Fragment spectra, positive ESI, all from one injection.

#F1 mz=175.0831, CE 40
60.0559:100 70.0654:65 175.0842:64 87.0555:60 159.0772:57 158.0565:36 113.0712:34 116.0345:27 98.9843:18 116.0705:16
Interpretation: Likely formula C5H10N4O3 ([M+H]+, ion C5H11N4O3+). Class: Carboxylic acids and derivatives. Confidence 0.85. RT = 601 s.
Peak formulas, by exact mass: m/z 175.0842 C5H11N4O3+ (precursor) | m/z 158.0565 C5H8N3O3+ (NH3 lost) | m/z 116.0345 C4H6NO3+ (CH5N3 lost) | m/z 87.0555 C3H7N2O+ (C2H4N2O2 lost) | m/z 70.0654 C4H8N+ (CH3N3O3 lost)

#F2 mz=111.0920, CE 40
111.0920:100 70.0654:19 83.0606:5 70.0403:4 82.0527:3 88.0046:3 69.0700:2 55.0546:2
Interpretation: Composition C6H11N2+; not identified further. Confidence 1.00. RT = 600 s.
Peak formulas, by exact mass: m/z 111.0920 C6H11N2+ (precursor) | m/z 83.0606 C4H7N2+ (C2H4 lost) | m/z 70.0654 C4H8N+ (C2H3N lost) | m/z 69.0700 C5H9+ (CH2N2 lost) | m/z 55.0546 C4H7+ (C2H4N2 lost)

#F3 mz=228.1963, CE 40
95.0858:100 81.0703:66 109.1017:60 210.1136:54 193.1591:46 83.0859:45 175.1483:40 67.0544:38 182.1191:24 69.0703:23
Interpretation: Composition C13H26NO2+; not identified further. Confidence 1.00. RT = 605 s.
Peak formulas, by exact mass: m/z 193.1591 C13H21O+ (H2O + NH3 lost) | m/z 175.1483 C13H19+ (2 H2O + NH3 lost) | m/z 109.1017 C8H13+ (C5H13NO2 lost) | m/z 95.0858 C7H11+ (C6H15NO2 lost) | m/z 83.0859 C6H11+ (C7H15NO2 lost) | m/z 81.0703 C6H9+ (C7H17NO2 lost) | m/z 69.0703 C5H9+ (C8H17NO2 lost) | m/z 67.0544 C5H7+ (C8H19NO2 lost)

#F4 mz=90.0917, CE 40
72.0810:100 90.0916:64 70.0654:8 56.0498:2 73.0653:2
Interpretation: Composition C4H12NO+; not identified further. Class: Organonitrogen compounds. May be an in-source fragment. Confidence 1.00. RT = 599 s.
Peak formulas, by exact mass: m/z 90.0916 C4H12NO+ (precursor) | m/z 72.0810 C4H10N+ (H2O lost)

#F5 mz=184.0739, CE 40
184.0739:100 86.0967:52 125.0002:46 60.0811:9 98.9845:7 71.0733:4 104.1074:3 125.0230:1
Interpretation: Composition C5H15NO4P+; not identified further. Confidence 1.00. RT = 600 s.
Peak formulas, by exact mass: m/z 184.0739 C5H15NO4P+ (precursor) | m/z 125.0002 C2H6O4P+ (C3H9N lost) | m/z 104.1074 C5H14NO+ (HPO3 lost) | m/z 98.9845 H4O4P+ (C5H11N lost) | m/z 86.0967 C5H12N+ (H3PO4 lost) | m/z 60.0811 C3H10N+ (C2H5O4P lost)

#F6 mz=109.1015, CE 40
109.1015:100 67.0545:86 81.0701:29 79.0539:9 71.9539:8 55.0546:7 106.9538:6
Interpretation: Composition C8H13+; not identified further. Confidence 1.00. RT = 602 s.
Peak formulas, by exact mass: m/z 109.1015 C8H13+ (precursor) | m/z 81.0701 C6H9+ (C2H4 lost) | m/z 79.0539 C6H7+ (C2H6 lost) | m/z 67.0545 C5H7+ (C3H6 lost) | m/z 55.0546 C4H7+ (C4H6 lost)

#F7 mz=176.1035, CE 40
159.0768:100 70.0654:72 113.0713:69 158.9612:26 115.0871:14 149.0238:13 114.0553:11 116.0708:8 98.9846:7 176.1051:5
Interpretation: Putatively Citrulline (C6H13N3O3, [M+H]+): NC(=O)NCCCC(N)C(=O)O. (Carboxylic acids and derivatives). RT = 601 s.
Peak formulas, by exact mass: m/z 176.1051 C6H14N3O3+ (precursor) | m/z 159.0768 C6H11N2O3+ (NH3 lost) | m/z 116.0708 C5H10NO2+ (*CCCC(N)C(=O)O) | m/z 115.0871 C5H11N2O+ (CH3NO2 lost) | m/z 114.0553 C5H8NO2+ (CH6N2O lost) | m/z 113.0713 C5H9N2O+ (CH5NO2 lost) | m/z 70.0654 C4H8N+ (C2H6N2O3 lost)

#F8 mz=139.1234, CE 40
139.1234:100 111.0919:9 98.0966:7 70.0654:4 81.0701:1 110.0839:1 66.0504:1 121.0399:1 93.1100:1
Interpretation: Composition C8H15N2+; not identified further. Confidence 1.00. RT = 603 s.
Peak formulas, by exact mass: m/z 139.1234 C8H15N2+ (precursor) | m/z 111.0919 C6H11N2+ (C2H4 lost) | m/z 98.0966 C6H12N+ (C2H3N lost) | m/z 81.0701 C6H9+ (C2H6N2 lost) | m/z 70.0654 C4H8N+ (C4H7N lost)

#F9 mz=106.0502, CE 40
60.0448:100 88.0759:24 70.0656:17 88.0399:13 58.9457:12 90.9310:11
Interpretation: Composition C3H8NO3+; not identified further. Class: Carboxylic acids and derivatives. May be an in-source fragment. Confidence 1.00. RT = 601 s.
Peak formulas, by exact mass: m/z 88.0399 C3H6NO2+ (H2O lost) | m/z 60.0448 C2H6NO+ (CH2O2 lost)

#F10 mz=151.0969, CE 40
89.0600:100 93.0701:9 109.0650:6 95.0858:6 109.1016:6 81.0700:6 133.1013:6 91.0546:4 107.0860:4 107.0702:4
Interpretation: Likely formula C6H14O4 ([M+H]+, ion C6H15O4+). Confidence 0.99. RT = 604 s.
Chance of each structure for C6H14O4 [M+H]+: Triethylene glycol, OCCOCCOCCO, p=0.51 | not listed, p=0.49
Peak formulas, by exact mass: m/z 89.0600 C4H9O2+ (C2H6O2 lost)

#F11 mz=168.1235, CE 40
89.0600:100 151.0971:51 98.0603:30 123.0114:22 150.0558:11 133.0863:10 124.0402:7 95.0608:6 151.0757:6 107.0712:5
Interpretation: Composition C6H18NO4+; not identified further. Class: Organooxygen compounds. Confidence 1.00. RT = 597 s.
Peak formulas, by exact mass: m/z 151.0971 C6H15O4+ (NH3 lost) | m/z 133.0863 C6H13O3+ (H2O + NH3 lost) | m/z 107.0712 C4H11O3+ (C2H7NO lost) | m/z 89.0600 C4H9O2+ (C2H9NO2 lost)

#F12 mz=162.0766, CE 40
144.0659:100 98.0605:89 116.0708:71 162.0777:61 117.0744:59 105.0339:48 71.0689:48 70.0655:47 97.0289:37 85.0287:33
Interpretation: Composition C6H12NO4+; not identified further. Confidence 1.00. RT = 601 s.
Peak formulas, by exact mass: m/z 162.0777 C6H12NO4+ (precursor) | m/z 144.0659 C6H10NO3+ (H2O lost) | m/z 116.0708 C5H10NO2+ (CH2O2 lost) | m/z 98.0605 C5H8NO+ (CH2O2 + H2O lost) | m/z 97.0289 C5H5O2+ (CH7NO2 lost) | m/z 85.0287 C4H5O2+ (C2H7NO2 lost) | m/z 70.0655 C4H8N+ (C2H4O4 lost)

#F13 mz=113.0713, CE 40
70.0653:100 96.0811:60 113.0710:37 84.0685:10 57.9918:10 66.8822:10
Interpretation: Composition C5H9N2O+; not identified further. May be an in-source fragment. Confidence 0.97. RT = 594 s.
Peak formulas, by exact mass: m/z 113.0710 C5H9N2O+ (precursor) | m/z 70.0653 C4H8N+ (HNCO lost)

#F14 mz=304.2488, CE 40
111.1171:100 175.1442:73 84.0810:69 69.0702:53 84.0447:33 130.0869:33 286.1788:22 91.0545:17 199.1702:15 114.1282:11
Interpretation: Composition C16H34NO4+; not identified further. Class: Carboxylic acids and derivatives. Confidence 0.94. RT = 596 s.
Peak formulas, by exact mass: m/z 199.1702 C12H23O2+ (C4H11NO2 lost) | m/z 111.1171 C8H15+ (C8H19NO4 lost) | m/z 91.0545 C7H7+ | m/z 69.0702 C5H9+

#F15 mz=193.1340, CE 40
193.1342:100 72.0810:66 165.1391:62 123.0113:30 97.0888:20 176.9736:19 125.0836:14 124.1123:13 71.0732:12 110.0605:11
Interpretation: Composition C11H17N2O+; not identified further. Confidence 0.94. RT = 605 s.
Peak formulas, by exact mass: m/z 193.1342 C11H17N2O+ (precursor) | m/z 165.1391 C10H17N2+ (CO lost) | m/z 124.1123 C8H14N+ (C3H3NO lost) | m/z 110.0605 C6H8NO+ (C5H9N lost) | m/z 72.0810 C4H10N+ (C7H7NO lost)

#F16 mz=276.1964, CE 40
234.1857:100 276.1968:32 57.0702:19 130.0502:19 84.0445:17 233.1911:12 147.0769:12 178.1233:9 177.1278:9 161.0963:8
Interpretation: Composition C17H26NO2+; not identified further. Confidence 0.93. RT = 600 s.
Peak formulas, by exact mass: m/z 276.1968 C17H26NO2+ (precursor) | m/z 234.1857 C15H24NO+ (C2H2O lost) | m/z 233.1911 C16H25O+ (HNCO lost) | m/z 178.1233 C11H16NO+ (C6H10O lost) | m/z 177.1278 C12H17O+ (C5H9NO lost) | m/z 161.0963 C11H13O+ (C6H13NO lost) | m/z 84.0445 C4H6NO+ (C13H20O lost) | m/z 57.0702 C4H9+

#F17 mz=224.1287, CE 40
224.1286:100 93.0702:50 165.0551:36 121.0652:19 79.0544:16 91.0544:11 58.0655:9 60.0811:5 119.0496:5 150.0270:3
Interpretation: Composition C12H18NO3+; not identified further. Confidence 1.00. RT = 599 s.
Chance of each structure for C12H18NO3 [M]+: tyrosine betaine, C[N+](C)(C)C(Cc1ccc(O)cc1)C(=O)O, p=0.10 | C[N+](C)(C)CC(OC(=O)O)c1ccccc1 (in silico), p=0.05 | not listed, p=0.85
Peak formulas, by exact mass: m/z 224.1286 C12H18NO3+ (precursor) | m/z 165.0551 C9H9O3+ (C3H9N lost) | m/z 121.0652 C8H9O+ (C4H9NO2 lost) | m/z 119.0496 C8H7O+ (C4H11NO2 lost) | m/z 93.0702 C7H9+ (C5H9NO3 lost) | m/z 91.0544 C7H7+ (C5H11NO3 lost) | m/z 79.0544 C6H7+ (C6H11NO3 lost) | m/z 60.0811 C3H10N+ (C9H8O3 lost) | m/z 58.0655 C3H8N+ (C9H10O3 lost)

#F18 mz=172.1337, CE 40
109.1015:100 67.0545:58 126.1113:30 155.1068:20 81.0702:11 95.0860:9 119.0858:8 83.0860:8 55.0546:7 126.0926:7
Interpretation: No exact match. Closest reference: FA 9:2 ([M+H]+ 155.1067), shifted by +17.0265 (+H3N). Ion formula C9H18NO2+. Treat the relationship as a lead only. RT = 600 s.
Peak formulas, by exact mass: m/z 155.1068 C9H15O2+ (NH3 lost) | m/z 126.0926 C7H12NO+ (C2H6O lost) | m/z 119.0858 C9H11+ (2 H2O + NH3 lost) | m/z 109.1015 C8H13+ (CH5NO2 lost) | m/z 95.0860 C7H11+ (C2H7NO2 lost) | m/z 83.0860 C6H11+ (C3H7NO2 lost) | m/z 81.0702 C6H9+ (C3H9NO2 lost) | m/z 67.0545 C5H7+ (C4H11NO2 lost) | m/z 55.0546 C4H7+ (C5H11NO2 lost)

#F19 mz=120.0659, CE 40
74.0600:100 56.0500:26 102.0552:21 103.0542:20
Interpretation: Likely formula C4H9NO3 ([M+H]+, ion C4H10NO3+). Class: Carboxylic acids and derivatives. Confidence 0.99. RT = 604 s.
Chance of each structure for C4H9NO3 [M+H]+: threonine, CC(O)C(N)C(=O)O, p=0.16 | not listed, p=0.84
Peak formulas, by exact mass: m/z 102.0552 C4H8NO2+ (H2O lost) | m/z 74.0600 C3H8NO+ (CH2O2 lost) | m/z 56.0500 C3H6N+ (CH2O2 + H2O lost)

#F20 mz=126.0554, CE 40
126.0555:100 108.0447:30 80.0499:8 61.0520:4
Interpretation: Composition C6H8NO2+; not identified further. Confidence 0.98. RT = 601 s.
Peak formulas, by exact mass: m/z 126.0555 C6H8NO2+ (precursor) | m/z 108.0447 C6H6NO+ (H2O lost) | m/z 80.0499 C5H6N+ (CH2O2 lost)

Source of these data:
Mass spectrometer: Thermo Q Exactive HF-X Orbitrap
Preparation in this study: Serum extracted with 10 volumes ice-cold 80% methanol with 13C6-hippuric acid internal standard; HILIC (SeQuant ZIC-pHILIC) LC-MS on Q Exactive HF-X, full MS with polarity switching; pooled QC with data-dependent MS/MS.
This injection: method: positive ion data-dependent MS/MS; run type: pooled QC; chromatography: HILIC; SeQuant ZIC- pHILIC (150 x 2.1mm,5um); material: Blood (serum)
Title: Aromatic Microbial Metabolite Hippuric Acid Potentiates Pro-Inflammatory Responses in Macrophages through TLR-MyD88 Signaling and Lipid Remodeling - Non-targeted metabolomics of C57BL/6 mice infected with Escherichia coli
